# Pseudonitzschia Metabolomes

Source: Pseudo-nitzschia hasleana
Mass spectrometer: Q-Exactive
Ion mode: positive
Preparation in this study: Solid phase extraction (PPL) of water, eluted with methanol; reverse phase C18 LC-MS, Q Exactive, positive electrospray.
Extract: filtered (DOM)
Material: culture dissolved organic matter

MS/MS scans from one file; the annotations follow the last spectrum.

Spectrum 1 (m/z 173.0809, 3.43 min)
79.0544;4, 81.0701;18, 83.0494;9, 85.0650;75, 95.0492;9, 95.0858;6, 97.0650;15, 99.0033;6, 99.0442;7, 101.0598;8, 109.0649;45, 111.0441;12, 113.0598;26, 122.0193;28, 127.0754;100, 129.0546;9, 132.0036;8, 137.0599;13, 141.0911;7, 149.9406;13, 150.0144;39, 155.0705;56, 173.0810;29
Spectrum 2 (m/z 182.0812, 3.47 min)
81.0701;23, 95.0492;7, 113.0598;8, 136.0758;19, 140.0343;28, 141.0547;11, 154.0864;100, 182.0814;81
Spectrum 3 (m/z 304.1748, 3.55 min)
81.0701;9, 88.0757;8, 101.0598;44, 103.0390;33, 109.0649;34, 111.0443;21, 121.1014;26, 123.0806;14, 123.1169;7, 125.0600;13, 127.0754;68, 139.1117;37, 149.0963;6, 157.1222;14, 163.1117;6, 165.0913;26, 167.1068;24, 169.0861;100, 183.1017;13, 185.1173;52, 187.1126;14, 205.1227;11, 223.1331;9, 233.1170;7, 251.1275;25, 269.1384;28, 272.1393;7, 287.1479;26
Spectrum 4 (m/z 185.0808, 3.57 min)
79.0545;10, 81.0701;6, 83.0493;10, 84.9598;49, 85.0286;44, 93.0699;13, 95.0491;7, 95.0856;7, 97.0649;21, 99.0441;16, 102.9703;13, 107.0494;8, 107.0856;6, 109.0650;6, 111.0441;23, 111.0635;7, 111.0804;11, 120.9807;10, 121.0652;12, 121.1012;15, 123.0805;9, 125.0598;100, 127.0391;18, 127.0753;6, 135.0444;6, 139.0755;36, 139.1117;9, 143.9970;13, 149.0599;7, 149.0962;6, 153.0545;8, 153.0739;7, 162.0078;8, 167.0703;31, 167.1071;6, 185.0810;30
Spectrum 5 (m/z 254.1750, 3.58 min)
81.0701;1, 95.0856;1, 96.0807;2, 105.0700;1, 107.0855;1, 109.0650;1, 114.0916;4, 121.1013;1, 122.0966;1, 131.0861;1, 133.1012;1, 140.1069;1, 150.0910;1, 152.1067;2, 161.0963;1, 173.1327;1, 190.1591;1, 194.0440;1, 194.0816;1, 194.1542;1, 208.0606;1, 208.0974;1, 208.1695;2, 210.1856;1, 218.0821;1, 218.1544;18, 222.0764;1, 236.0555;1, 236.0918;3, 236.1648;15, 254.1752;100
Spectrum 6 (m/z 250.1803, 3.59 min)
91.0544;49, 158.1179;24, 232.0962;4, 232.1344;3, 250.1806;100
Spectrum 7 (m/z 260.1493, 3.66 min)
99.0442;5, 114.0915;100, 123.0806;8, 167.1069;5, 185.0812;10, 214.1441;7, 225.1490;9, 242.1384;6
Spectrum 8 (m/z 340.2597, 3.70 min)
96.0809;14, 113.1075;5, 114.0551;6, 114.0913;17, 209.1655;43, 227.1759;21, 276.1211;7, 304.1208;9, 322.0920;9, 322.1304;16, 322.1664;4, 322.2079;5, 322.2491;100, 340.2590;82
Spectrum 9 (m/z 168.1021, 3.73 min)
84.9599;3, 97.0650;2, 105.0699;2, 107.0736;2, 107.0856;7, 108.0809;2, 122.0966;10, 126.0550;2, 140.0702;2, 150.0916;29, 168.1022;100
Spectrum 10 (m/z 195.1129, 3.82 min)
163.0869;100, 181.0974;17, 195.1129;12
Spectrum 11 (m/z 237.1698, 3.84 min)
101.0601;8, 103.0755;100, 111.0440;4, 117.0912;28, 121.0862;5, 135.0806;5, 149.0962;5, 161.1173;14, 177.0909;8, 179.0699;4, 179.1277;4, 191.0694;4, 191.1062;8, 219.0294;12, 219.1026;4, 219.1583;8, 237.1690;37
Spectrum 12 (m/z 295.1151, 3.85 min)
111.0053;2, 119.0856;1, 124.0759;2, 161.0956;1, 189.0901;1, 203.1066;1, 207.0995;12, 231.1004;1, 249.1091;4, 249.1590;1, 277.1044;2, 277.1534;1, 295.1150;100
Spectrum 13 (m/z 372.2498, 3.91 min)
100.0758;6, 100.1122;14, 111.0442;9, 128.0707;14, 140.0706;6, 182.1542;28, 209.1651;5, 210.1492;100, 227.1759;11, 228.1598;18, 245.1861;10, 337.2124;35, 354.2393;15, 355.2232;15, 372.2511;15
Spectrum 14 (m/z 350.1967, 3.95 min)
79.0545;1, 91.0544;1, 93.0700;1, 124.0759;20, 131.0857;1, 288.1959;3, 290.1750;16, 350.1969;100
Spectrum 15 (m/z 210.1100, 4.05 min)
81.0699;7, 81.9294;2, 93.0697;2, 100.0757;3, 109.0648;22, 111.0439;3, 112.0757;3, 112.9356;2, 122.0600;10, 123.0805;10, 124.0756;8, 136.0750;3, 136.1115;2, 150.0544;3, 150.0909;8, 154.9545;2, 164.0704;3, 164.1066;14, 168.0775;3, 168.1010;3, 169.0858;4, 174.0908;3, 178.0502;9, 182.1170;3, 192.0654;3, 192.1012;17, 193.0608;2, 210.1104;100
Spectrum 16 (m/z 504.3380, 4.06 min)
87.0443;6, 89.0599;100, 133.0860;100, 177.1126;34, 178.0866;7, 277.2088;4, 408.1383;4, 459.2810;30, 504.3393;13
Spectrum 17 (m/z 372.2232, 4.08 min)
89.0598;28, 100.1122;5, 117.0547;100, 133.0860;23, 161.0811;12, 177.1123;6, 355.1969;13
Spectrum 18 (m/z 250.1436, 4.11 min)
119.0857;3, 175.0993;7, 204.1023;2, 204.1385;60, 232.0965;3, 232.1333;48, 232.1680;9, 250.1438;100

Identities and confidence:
1 (173.0809): Composition C8H13O4+; not identified further.
Peak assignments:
- m/z 173.0810 C8H13O4+ (precursor)
- m/z 155.0705 C8H11O3+ (loss of H2O)
- m/z 137.0599 C8H9O2+ (loss of 2 H2O)
- m/z 129.0546 C6H9O3+ (loss of C2H4O)
- m/z 127.0754 C7H11O2+ (loss of CH2O2)
- m/z 113.0598 C6H9O2+ (loss of C2H4O2)
- m/z 111.0441 C6H7O2+ (loss of C2H6O2)
- m/z 109.0649 C7H9O+ (loss of CH2O2 + H2O)
- m/z 101.0598 C5H9O2+ (loss of C3H4O2)
- m/z 99.0442 C5H7O2+ (loss of C3H6O2)
- m/z 97.0650 C6H9O+ (loss of C2H4O3)
- m/z 95.0858 C7H11+ (loss of CH2O4)
- m/z 95.0492 C6H7O+ (loss of C2H6O3)
- m/z 85.0650 C5H9O+ (loss of C3H4O3)
- m/z 83.0494 C5H7O+ (loss of C3H6O3)
- m/z 81.0701 C6H9+ (loss of C2H4O4)
- m/z 79.0544 C6H7+ (loss of C2H6O4)
2 (182.0812): Composition C9H12NO3+; not identified further.
Peak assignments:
- m/z 182.0814 C9H12NO3+ (precursor)
- m/z 154.0864 C8H12NO2+ (loss of CO)
- m/z 141.0547 C7H9O3+ (loss of C2H3N)
- m/z 140.0343 C6H6NO3+ (loss of C3H6)
- m/z 136.0758 C8H10NO+ (loss of CH2O2)
- m/z 113.0598 C6H9O2+ (loss of C3H3NO)
- m/z 95.0492 C6H7O+ (loss of C3H5NO2)
- m/z 81.0701 C6H9+
3 (304.1748): C14H26NO6+; most likely C14H22O6 as [M+NH4]+. No structure assigned.
Peak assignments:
- m/z 287.1479 C14H23O6+ (loss of NH3)
- m/z 269.1384 C14H21O5+ (loss of H2O + NH3)
- m/z 251.1275 C14H19O4+ (loss of 2 H2O + NH3)
- m/z 233.1170 C14H17O3+ (loss of H9NO3)
- m/z 223.1331 C13H19O3+ (loss of CH7NO3)
- m/z 205.1227 C13H17O2+ (loss of CH9NO4)
- m/z 187.1126 C13H15O+
- m/z 185.1173 C10H17O3+
- m/z 183.1017 C10H15O3+
- m/z 169.0861 C9H13O3+
- m/z 167.1068 C10H15O2+
- m/z 165.0913 C10H13O2+
- m/z 163.1117 C11H15O+
- m/z 157.1222 C9H17O2+
- m/z 149.0963 C10H13O+
- m/z 139.1117 C9H15O+
- m/z 127.0754 C7H11O2+
- m/z 125.0600 C7H9O2+
- m/z 123.1169 C9H15+
- m/z 123.0806 C8H11O+
- m/z 121.1014 C9H13+
- m/z 111.0443 C6H7O2+
- m/z 109.0649 C7H9O+
- m/z 103.0390 C4H7O3+
- m/z 101.0598 C5H9O2+
- m/z 81.0701 C6H9+
4 (185.0808): Composition C9H13O4+; not identified further.
Peak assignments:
- m/z 185.0810 C9H13O4+ (precursor)
- m/z 167.0703 C9H11O3+ (loss of H2O)
- m/z 153.0545 C8H9O3+ (loss of CH4O)
- m/z 149.0599 C9H9O2+ (loss of 2 H2O)
- m/z 139.0755 C8H11O2+ (loss of CH2O2)
- m/z 135.0444 C8H7O2+ (loss of CH6O2)
- m/z 127.0753 C7H11O2+ (loss of C2H2O2)
- m/z 127.0391 C6H7O3+ (loss of C3H6O)
- m/z 125.0598 C7H9O2+ (loss of C2H4O2)
- m/z 123.0805 C8H11O+ (loss of CH2O3)
- m/z 121.0652 C8H9O+ (loss of CH2O2 + H2O)
- m/z 111.0804 C7H11O+ (loss of C2H2O3)
- m/z 111.0441 C6H7O2+ (loss of C3H6O2)
- m/z 109.0650 C7H9O+ (loss of C2H4O3)
- m/z 107.0856 C8H11+ (loss of CH2O4)
- m/z 107.0494 C7H7O+ (loss of C2H6O3)
- m/z 99.0441 C5H7O2+ (loss of C4H6O2)
- m/z 97.0649 C6H9O+ (loss of C3H4O3)
- m/z 95.0856 C7H11+ (loss of C2H2O4)
- m/z 95.0491 C6H7O+ (loss of C3H6O3)
- m/z 93.0699 C7H9+ (loss of C2H4O4)
- m/z 85.0286 C4H5O2+
- m/z 83.0493 C5H7O+
- m/z 81.0701 C6H9+
- m/z 79.0545 C6H7+
5 (254.1750): C14H24NO3+; most likely C14H23NO3 as [M+H]+. No structure assigned.
Peak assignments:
- m/z 254.1752 C14H24NO3+ (precursor)
- m/z 236.1648 C14H22NO2+ (loss of H2O)
- m/z 218.1544 C14H20NO+ (loss of 2 H2O)
- m/z 210.1856 C13H24NO+ (loss of CO2)
- m/z 208.1695 C13H22NO+ (loss of CH2O2)
- m/z 194.1542 C12H20NO+ (loss of C2H4O2)
- m/z 190.1591 C13H20N+ (loss of CH2O2 + H2O)
- m/z 173.1327 C13H17+ (loss of CH7NO3)
- m/z 161.0963 C11H13O+ (loss of C3H11NO2)
- m/z 152.1067 C9H14NO+
- m/z 150.0910 C9H12NO+
- m/z 140.1069 C8H14NO+
- m/z 133.1012 C10H13+
- m/z 131.0861 C10H11+
- m/z 122.0966 C8H12N+
- m/z 121.1013 C9H13+
- m/z 114.0916 C6H12NO+
- m/z 109.0650 C7H9O+
- m/z 107.0855 C8H11+
- m/z 105.0700 C8H9+
- m/z 96.0807 C6H10N+
- m/z 95.0856 C7H11+
- m/z 81.0701 C6H9+
6 (250.1803): C15H24NO2+; most likely C15H24NO2 as [M]+. No structure assigned.
Structure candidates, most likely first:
- C[N+](C)(CCCCCC(=O)O)Cc1ccccc1 as [M]+ (in silico), p=21%
- 8-(benzylamino)octanoic acid, O=C(O)CCCCCCCNCc1ccccc1 as [M+H]+, p=3%
- something else, p=76%
Peak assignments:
- m/z 250.1806 C15H24NO2+ (precursor)
- m/z 158.1179 C8H16NO2+ (loss of C7H8)
- m/z 91.0544 C7H7+
7 (260.1493): C12H22NO5+; most likely C12H21NO5 as [M+H]+. No structure assigned.
Structure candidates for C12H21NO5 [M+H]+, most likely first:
- 6-(5-carboxypentylamino)-6-oxohexanoic acid, O=C(O)CCCCCNC(=O)CCCCC(=O)O, p=18%
- something else, p=82%
Peak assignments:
- m/z 242.1384 C12H20NO4+ (loss of H2O)
- m/z 214.1441 C11H20NO3+ (loss of CH2O2)
- m/z 185.0812 C9H13O4+ (loss of C3H9NO)
- m/z 167.1069 C10H15O2+ (loss of C2H7NO3)
- m/z 123.0806 C8H11O+
- m/z 114.0915 C6H12NO+
- m/z 99.0442 C5H7O2+
8 (340.2597): Composition C18H34N3O3+; not identified further.
Peak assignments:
- m/z 340.2590 C18H34N3O3+ (precursor)
- m/z 322.2491 C18H32N3O2+ (loss of H2O)
- m/z 227.1759 C12H23N2O2+
- m/z 209.1655 C12H21N2O+
- m/z 114.0913 C6H12NO+
- m/z 114.0551 C5H8NO2+
- m/z 113.1075 C6H13N2+
- m/z 96.0809 C6H10N+
9 (168.1021): C9H14NO2+; most likely C9H13NO2 as [M+H]+. No structure assigned.
Peak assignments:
- m/z 168.1022 C9H14NO2+ (precursor)
- m/z 150.0916 C9H12NO+ (loss of H2O)
- m/z 140.0702 C7H10NO2+ (loss of C2H4)
- m/z 126.0550 C6H8NO2+ (loss of C3H6)
- m/z 122.0966 C8H12N+ (loss of CH2O2)
- m/z 108.0809 C7H10N+ (loss of C2H4O2)
- m/z 107.0856 C8H11+ (loss of CH3NO2)
- m/z 105.0699 C8H9+ (loss of CH5NO2)
- m/z 97.0650 C6H9O+ (loss of C3H5NO)
10 (195.1129): Composition C10H15N2O2+; not identified further.
Peak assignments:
- m/z 195.1129 C10H15N2O2+ (precursor)
- m/z 181.0974 C9H13N2O2+ (loss of CH2)
- m/z 163.0869 C9H11N2O+ (loss of CH4O)
11 (237.1698): C11H25O5+; most likely C11H24O5 as [M+H]+. No structure assigned. Class: Organooxygen compounds.
Peak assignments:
- m/z 237.1690 C11H25O5+ (precursor)
- m/z 219.1583 C11H23O4+ (loss of H2O)
- m/z 179.1277 C8H19O4+ (loss of C3H6O)
- m/z 161.1173 C8H17O3+ (loss of C3H8O2)
- m/z 149.0962 C10H13O+ (loss of CH12O4)
- m/z 135.0806 C9H11O+
- m/z 121.0862 C5H13O3+
- m/z 117.0912 C6H13O2+
- m/z 111.0440 C6H7O2+
- m/z 103.0755 C5H11O2+
- m/z 101.0601 C5H9O2+
12 (295.1151): C13H20NaO6+; most likely C13H20O6 as [M+Na]+. No structure assigned.
Peak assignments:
- m/z 295.1150 C13H20NaO6+ (precursor)
- m/z 277.1044 C13H18NaO5+ (loss of H2O)
- m/z 249.1091 C12H18NaO4+ (loss of CH2O2)
- m/z 231.1004 C12H16NaO3+ (loss of CH2O2 + H2O)
- m/z 207.0995 C10H16NaO3+ (loss of C3H4O3)
- m/z 203.1066 C13H15O2+ (loss of H5NaO4)
- m/z 161.0956 C11H13O+
- m/z 119.0856 C9H11+
- m/z 111.0053 C3H4NaO3+
13 (372.2498): C18H34N3O5+; most likely C18H33N3O5 as [M+H]+. No structure assigned. Class: Fatty Acyls.
Peak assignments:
- m/z 372.2511 C18H34N3O5+ (precursor)
- m/z 355.2232 C18H31N2O5+ (loss of NH3)
- m/z 354.2393 C18H32N3O4+ (loss of H2O)
- m/z 337.2124 C18H29N2O4+ (loss of H2O + NH3)
- m/z 245.1861 C12H25N2O3+
- m/z 228.1598 C12H22NO3+
- m/z 227.1759 C12H23N2O2+
- m/z 210.1492 C12H20NO2+
- m/z 209.1651 C12H21N2O+
- m/z 182.1542 C11H20NO+
- m/z 140.0706 C7H10NO2+
- m/z 128.0707 C6H10NO2+
- m/z 111.0442 C6H7O2+
- m/z 100.1122 C6H14N+
- m/z 100.0758 C5H10NO+
14 (350.1967): Ion formula probably C19H28NO5+.
Peak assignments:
- m/z 350.1969 C19H28NO5+ (precursor)
- m/z 290.1750 C17H24NO3+ (loss of C2H4O2)
- m/z 288.1959 C18H26NO2+ (loss of CH2O3)
- m/z 131.0857 C10H11+
- m/z 124.0759 C7H10NO+
- m/z 93.0700 C7H9+
- m/z 91.0544 C7H7+
- m/z 79.0545 C6H7+
15 (210.1100): Composition C9H17NNaO3+; not identified further. Another ion of the same compound would help confirm this.
Peak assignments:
- m/z 210.1104 C9H17NNaO3+ (precursor)
- m/z 169.0858 C9H13O3+ (loss of H4NNa)
- m/z 150.0909 C9H12NO+ (loss of H5NaO2)
- m/z 136.1115 C9H14N+ (loss of H3NaO3)
- m/z 136.0750 C8H10NO+ (loss of CH7NaO2)
- m/z 124.0756 C7H10NO+ (loss of C2H7NaO2)
- m/z 123.0805 C8H11O+ (loss of CH6NNaO2)
- m/z 122.0600 C7H8NO+ (loss of C2H9NaO2)
- m/z 112.0757 C6H10NO+ (loss of C3H7NaO2)
- m/z 111.0439 C6H7O2+ (loss of C3H10NNaO)
- m/z 109.0648 C7H9O+
- m/z 100.0757 C5H10NO+
- m/z 93.0697 C7H9+
- m/z 81.0699 C6H9+
16 (504.3380): C22H50NO11+; most likely C22H46O11 as [M+NH4]+. No structure assigned. Class: Organooxygen compounds.
Structure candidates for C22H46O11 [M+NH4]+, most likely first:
- CCOCCOCCOCCOCCOCCOCCOCCOCCOCCOCCO, p=56%
- OCCOCCOCCOCCOCCCCOCCOCCOCCOCCOCCO, p=3%
- something else, p=41%
Peak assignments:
- m/z 504.3393 C22H50NO11+ (precursor)
- m/z 459.2810 C20H43O11+ (loss of C2H7N)
- m/z 178.0866 C10H12NO2+
- m/z 177.1126 C8H17O4+
- m/z 133.0860 C6H13O3+
- m/z 89.0599 C4H9O2+
- m/z 87.0443 C4H7O2+
17 (372.2232): Composition C15H34NO9+; not identified further. Class: Carboxylic acids and derivatives.
Peak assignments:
- m/z 355.1969 C15H31O9+ (loss of NH3)
- m/z 177.1123 C8H17O4+
- m/z 161.0811 C7H13O4+
- m/z 133.0860 C6H13O3+
- m/z 117.0547 C5H9O3+
- m/z 89.0598 C4H9O2+
18 (250.1436): Composition C14H20NO3+; not identified further.
Peak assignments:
- m/z 250.1438 C14H20NO3+ (precursor)
- m/z 232.1333 C14H18NO2+ (loss of H2O)
- m/z 204.1385 C13H18NO+ (loss of CH2O2)
- m/z 204.1023 C12H14NO2+ (loss of C2H6O)
- m/z 175.0993 C11H13NO+•
- m/z 119.0857 C9H11+
